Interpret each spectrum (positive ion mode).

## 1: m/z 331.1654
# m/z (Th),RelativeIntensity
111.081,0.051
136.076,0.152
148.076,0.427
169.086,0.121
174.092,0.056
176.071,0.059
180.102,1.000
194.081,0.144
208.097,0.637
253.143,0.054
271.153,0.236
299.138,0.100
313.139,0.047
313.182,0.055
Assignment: Ion formula C18H23N2O4+; adduct and structure open. RT 6.8 min.
Peak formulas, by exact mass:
- m/z 299.138 C17H19N2O3+ (loss of CH4O)
- m/z 253.143 C14H21O4+ (loss of C4H2N2)
- m/z 208.097 C11H14NO3+
- m/z 194.081 C10H12NO3+
- m/z 180.102 C10H14NO2+
- m/z 176.071 C10H10NO2+
- m/z 174.092 C11H12NO+
- m/z 169.086 C9H13O3+
- m/z 148.076 C9H10NO+
- m/z 136.076 C8H10NO+
- m/z 111.081 C7H11O+

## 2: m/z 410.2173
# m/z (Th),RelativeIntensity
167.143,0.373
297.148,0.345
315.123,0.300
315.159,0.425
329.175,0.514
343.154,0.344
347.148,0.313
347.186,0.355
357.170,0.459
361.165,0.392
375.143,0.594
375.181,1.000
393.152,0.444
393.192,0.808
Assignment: C21H32NO7+; most likely C21H28O7 as [M+NH4]+. No structure assigned. RT 6.8 min.
Peak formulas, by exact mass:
- m/z 393.192 C21H29O7+ (loss of NH3)
- m/z 375.181 C21H27O6+ (loss of H2O + NH3)
- m/z 361.165 C20H25O6+ (loss of CH7NO)
- m/z 357.170 C21H25O5+ (loss of 2 H2O + NH3)
- m/z 347.186 C20H27O5+ (loss of CH5NO2)
- m/z 347.148 C19H23O6+ (loss of C2H9NO)
- m/z 343.154 C20H23O5+ (loss of CH9NO2)
- m/z 329.175 C20H25O4+ (loss of CH7NO3)
- m/z 315.159 C19H23O4+ (loss of C2H9NO3)
- m/z 315.123 C18H19O5+ (loss of C3H13NO2)
- m/z 297.148 C19H21O3+
- m/z 167.143 C11H19O+

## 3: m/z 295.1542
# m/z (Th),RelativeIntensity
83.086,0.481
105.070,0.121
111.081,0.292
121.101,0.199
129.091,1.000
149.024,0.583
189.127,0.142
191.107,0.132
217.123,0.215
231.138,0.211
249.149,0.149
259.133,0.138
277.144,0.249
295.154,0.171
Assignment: C16H23O5+; most likely C16H22O5 as [M+H]+. No structure assigned. RT 6.8 min.
Peak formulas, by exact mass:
- m/z 295.154 C16H23O5+ (precursor)
- m/z 277.144 C16H21O4+ (loss of H2O)
- m/z 259.133 C16H19O3+ (loss of 2 H2O)
- m/z 249.149 C15H21O3+ (loss of CH2O2)
- m/z 231.138 C15H19O2+ (loss of CH2O2 + H2O)
- m/z 217.123 C14H17O2+ (loss of C2H6O3)
- m/z 191.107 C12H15O2+
- m/z 189.127 C13H17O+
- m/z 149.024 C8H5O3+
- m/z 129.091 C7H13O2+
- m/z 121.101 C9H13+
- m/z 111.081 C7H11O+
- m/z 105.070 C8H9+
- m/z 83.086 C6H11+

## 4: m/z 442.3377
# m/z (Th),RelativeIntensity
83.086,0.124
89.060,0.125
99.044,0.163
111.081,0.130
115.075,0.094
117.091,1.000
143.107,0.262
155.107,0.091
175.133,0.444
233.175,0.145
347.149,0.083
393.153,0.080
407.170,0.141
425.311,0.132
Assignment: C21H48NO8+; most likely C21H44O8 as [M+NH4]+. No structure assigned. Class: Organooxygen compounds. RT 6.9 min.
Peak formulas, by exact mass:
- m/z 425.311 C21H45O8+ (loss of NH3)
- m/z 233.175 C12H25O4+
- m/z 175.133 C9H19O3+
- m/z 155.107 C9H15O2+
- m/z 143.107 C8H15O2+
- m/z 117.091 C6H13O2+
- m/z 115.075 C6H11O2+
- m/z 111.081 C7H11O+
- m/z 99.044 C5H7O2+
- m/z 89.060 C4H9O2+
- m/z 83.086 C6H11+

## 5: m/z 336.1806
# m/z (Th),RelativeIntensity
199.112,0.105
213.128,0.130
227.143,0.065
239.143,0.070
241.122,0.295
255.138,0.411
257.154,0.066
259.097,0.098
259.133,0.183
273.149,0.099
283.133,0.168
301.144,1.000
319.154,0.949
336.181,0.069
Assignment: C18H26NO5+; most likely C18H22O5 as [M+NH4]+. No structure assigned. RT 6.9 min.
Peak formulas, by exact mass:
- m/z 336.181 C18H26NO5+ (precursor)
- m/z 319.154 C18H23O5+ (loss of NH3)
- m/z 301.144 C18H21O4+ (loss of H2O + NH3)
- m/z 283.133 C18H19O3+ (loss of 2 H2O + NH3)
- m/z 273.149 C17H21O3+ (loss of CH5NO2)
- m/z 259.133 C16H19O3+ (loss of C2H7NO2)
- m/z 259.097 C15H15O4+ (loss of C3H11NO)
- m/z 257.154 C17H21O2+ (loss of CH5NO3)
- m/z 255.138 C17H19O2+ (loss of CH7NO3)
- m/z 241.122 C16H17O2+ (loss of C2H9NO3)
- m/z 239.143 C17H19O+ (loss of CH7NO4)
- m/z 227.143 C16H19O+
- m/z 213.128 C15H17O+
- m/z 199.112 C14H15O+

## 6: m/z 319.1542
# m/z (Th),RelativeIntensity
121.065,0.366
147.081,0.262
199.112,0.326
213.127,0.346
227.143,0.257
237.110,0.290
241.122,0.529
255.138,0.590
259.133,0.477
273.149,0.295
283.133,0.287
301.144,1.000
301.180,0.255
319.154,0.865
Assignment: Ion formula C18H23O5+; adduct and structure open. Possibly formed in the source. RT 6.9 min.
Peak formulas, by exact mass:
- m/z 319.154 C18H23O5+ (precursor)
- m/z 301.144 C18H21O4+ (loss of H2O)
- m/z 283.133 C18H19O3+ (loss of 2 H2O)
- m/z 273.149 C17H21O3+ (loss of CH2O2)
- m/z 259.133 C16H19O3+ (loss of C2H4O2)
- m/z 255.138 C17H19O2+ (loss of CH2O2 + H2O)
- m/z 241.122 C16H17O2+ (loss of C2H6O3)
- m/z 227.143 C16H19O+ (loss of C2H4O4)
- m/z 213.127 C15H17O+
- m/z 199.112 C14H15O+
- m/z 147.081 C10H11O+
- m/z 121.065 C8H9O+

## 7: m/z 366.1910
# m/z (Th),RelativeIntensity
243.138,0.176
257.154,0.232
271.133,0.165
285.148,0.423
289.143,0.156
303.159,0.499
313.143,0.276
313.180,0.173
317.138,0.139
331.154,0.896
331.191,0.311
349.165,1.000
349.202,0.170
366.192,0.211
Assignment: C19H28NO6+; most likely C19H24O6 as [M+NH4]+. No structure assigned. RT 6.9 min.
Peak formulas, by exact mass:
- m/z 366.192 C19H28NO6+ (precursor)
- m/z 349.165 C19H25O6+ (loss of NH3)
- m/z 331.154 C19H23O5+ (loss of H2O + NH3)
- m/z 317.138 C18H21O5+ (loss of CH7NO)
- m/z 313.143 C19H21O4+ (loss of 2 H2O + NH3)
- m/z 303.159 C18H23O4+ (loss of CH5NO2)
- m/z 289.143 C17H21O4+ (loss of C2H7NO2)
- m/z 285.148 C18H21O3+ (loss of CH7NO3)
- m/z 271.133 C17H19O3+ (loss of C2H9NO3)
- m/z 257.154 C17H21O2+
- m/z 243.138 C16H19O2+

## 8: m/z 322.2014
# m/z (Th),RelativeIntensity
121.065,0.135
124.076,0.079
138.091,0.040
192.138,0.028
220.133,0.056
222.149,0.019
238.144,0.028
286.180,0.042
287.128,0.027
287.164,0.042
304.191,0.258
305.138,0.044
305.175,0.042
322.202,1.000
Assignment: Ion formula C18H28NO4+; adduct and structure open. RT 6.9 min.
Peak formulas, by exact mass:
- m/z 322.202 C18H28NO4+ (precursor)
- m/z 305.175 C18H25O4+ (loss of NH3)
- m/z 304.191 C18H26NO3+ (loss of H2O)
- m/z 287.164 C18H23O3+ (loss of H2O + NH3)
- m/z 286.180 C18H24NO2+ (loss of 2 H2O)
- m/z 238.144 C13H20NO3+ (loss of C5H8O)
- m/z 222.149 C13H20NO2+
- m/z 220.133 C13H18NO2+
- m/z 192.138 C12H18NO+
- m/z 138.091 C8H12NO+
- m/z 124.076 C7H10NO+
- m/z 121.065 C8H9O+

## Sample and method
Source given for the study: Ocean Environmental Samples
MS platform: Q Exactive
Method: Q Exactive
Dataset: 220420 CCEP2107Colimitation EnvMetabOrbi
